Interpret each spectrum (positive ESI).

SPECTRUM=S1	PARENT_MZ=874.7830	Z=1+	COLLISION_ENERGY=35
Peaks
95.0850: 132 <C7H11+>
117.0905: 197 <C6H13O2+>
133.0853: 199
177.1112: 101
219.1221: 132 <C10H19O5+>
220.9555: 100
221.1389: 109
257.2468: 126 <C16H33O2+>
301.2733: 115 <C18H37O3+>
357.3341: 89 <C22H45O3+>
575.5016: 999 <C37H67O4+>
577.5158: 400 <C37H69O4+>
601.5162: 431 <C39H69O4+>
603.5311: 181 <C39H71O4+>
Annotation: Likely formula C55H100O6 ([M+NH4]+, ion C55H104NO6+). Class: Glycerolipids. Eluted at 1.7 min.

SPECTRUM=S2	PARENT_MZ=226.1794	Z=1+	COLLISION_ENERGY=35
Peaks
55.0539: 433 <C4H7+ loss of C9H17NO2>
67.0538: 549 <C5H7+ loss of C8H17NO2>
79.0539: 420 <C6H7+ loss of C7H17NO2>
81.0695: 969 <C6H9+ loss of C7H15NO2>
83.0852: 368 <C6H11+ loss of C7H13NO2>
91.0539: 264 <C7H7+ loss of C6H17NO2>
93.0694: 531 <C7H9+ loss of C6H15NO2>
95.0851: 999 <C7H11+ loss of C6H13NO2>
107.0851: 541 <C8H11+ loss of C5H13NO2>
121.1007: 330 <C9H13+ loss of C4H11NO2>
131.0849: 381 <C10H11+ loss of C3H13NO2>
163.1476: 273 <C12H19+ loss of CH5NO2>
173.1319: 659 <C13H17+ loss of 2 H2O + NH3>
226.1797: 338 <precursor>
Annotation: Composition C13H24NO2+; not identified further. Eluted at 1.7 min.

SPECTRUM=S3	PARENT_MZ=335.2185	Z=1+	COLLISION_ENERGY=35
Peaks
67.0540: 20 <C5H7+>
71.0852: 18 <C5H11+>
76.9592: 13
81.0330: 16 <C5H5O+>
81.0696: 31 <C6H9+>
89.0594: 20
91.0537: 14 <C7H7+>
95.0486: 25 <C6H7O+>
105.0693: 19 <C8H9+>
123.0803: 16 <C8H11O+>
151.1115: 19 <C10H15O+ loss of C8H17NaO3>
177.1383: 15
317.2109: 29
335.2181: 999 <precursor>
Annotation: Likely formula C18H32O4 ([M+Na]+, ion C18H32NaO4+). Another ion of the same compound would help confirm this. Eluted at 1.8 min.

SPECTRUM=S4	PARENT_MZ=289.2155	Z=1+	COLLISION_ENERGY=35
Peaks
57.0696: 999 <C4H9+>
57.9810: 420
85.0642: 759 <C5H9O+>
95.0850: 464 <C7H11+ loss of C12H18O2>
157.9973: 419
171.1375: 800 <C10H19O2+ loss of C9H10>
271.2044: 505 <C19H27O+ loss of H2O>
Annotation: Composition C19H29O2+; not identified further. Eluted at 1.8 min.

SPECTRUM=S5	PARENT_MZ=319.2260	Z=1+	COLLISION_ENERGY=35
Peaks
67.0539: 552 <C5H7+>
69.0695: 510 <C5H9+>
71.0852: 428 <C5H11+>
79.0539: 447 <C6H7+>
81.0695: 511 <C6H9+>
89.0592: 999
91.0538: 468 <C7H7+>
93.0694: 609 <C7H9+>
105.0694: 634 <C8H9+>
117.0693: 387 <C9H9+>
145.1006: 560 <C11H13+ loss of C9H18O3>
151.1110: 451 <C10H15O+ loss of C10H16O2>
301.2156: 770 <C20H29O2+ loss of H2O>
319.2259: 492 <precursor>
Annotation: Composition C20H31O3+; not identified further. Eluted at 1.8 min.

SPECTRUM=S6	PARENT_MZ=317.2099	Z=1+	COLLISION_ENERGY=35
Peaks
67.0539: 772 <C5H7+>
79.0538: 390 <C6H7+>
81.0331: 515 <C5H5O+>
81.0695: 999 <C6H9+>
83.0850: 426 <C6H11+>
91.0539: 457 <C7H7+>
93.0694: 722 <C7H9+>
95.0486: 501 <C6H7O+>
95.0849: 580 <C7H11+>
105.0695: 630 <C8H9+>
119.0852: 514 <C9H11+ loss of C11H18O3>
145.1001: 455 <C11H13+ loss of C9H16O3>
299.1990: 576 <C20H27O2+ loss of H2O>
317.2099: 830 <precursor>
Annotation: Composition C20H29O3+; not identified further. Eluted at 1.9 min.

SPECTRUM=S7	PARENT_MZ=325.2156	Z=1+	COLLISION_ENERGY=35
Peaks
79.0539: 513 <C6H7+>
81.0696: 394 <C6H9+>
91.0538: 315 <C7H7+>
93.0693: 371 <C7H9+>
95.0853: 428 <C7H11+>
105.0694: 464 <C8H9+>
117.0694: 408 <C9H9+>
129.0690: 293 <C10H9+ loss of C12H20O2>
131.0849: 524 <C10H11+ loss of C12H18O2>
141.0695: 320 <C11H9+ loss of C11H20O2>
145.1006: 305 <C11H13+ loss of C11H16O2>
169.1007: 561 <C13H13+ loss of C9H16O2>
171.1161: 295 <C13H15+ loss of C9H14O2>
325.2157: 999 <precursor>
Annotation: Composition C22H29O2+; not identified further. Eluted at 1.9 min.

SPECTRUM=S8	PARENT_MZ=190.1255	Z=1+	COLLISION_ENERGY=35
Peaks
57.0695: 248 <C4H9+ loss of C5H11NOS>
78.0004: 425 <CH4NOS+ loss of C8H16>
86.0960: 100 <C5H12N+ loss of C4H8OS>
91.0539: 62 <C7H7+ loss of C2H13NOS>
134.0629: 389 <C5H12NOS+ loss of C4H8>
176.1723: 60
190.1252: 999 <precursor>
Annotation: Likely formula C9H19NOS ([M+H]+, ion C9H20NOS+). Eluted at 1.9 min.

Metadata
Organism or sample type: Homo sapiens
Acquired on: Obitrap ID-X Tribrid
Method: HILIC, positive ESI, metabolomics
Material: tibial bone
Time: 2-10 days (fresh, pre-placement)
Decomposition stage: Fresh
Clinical group: deceased body donor
Project: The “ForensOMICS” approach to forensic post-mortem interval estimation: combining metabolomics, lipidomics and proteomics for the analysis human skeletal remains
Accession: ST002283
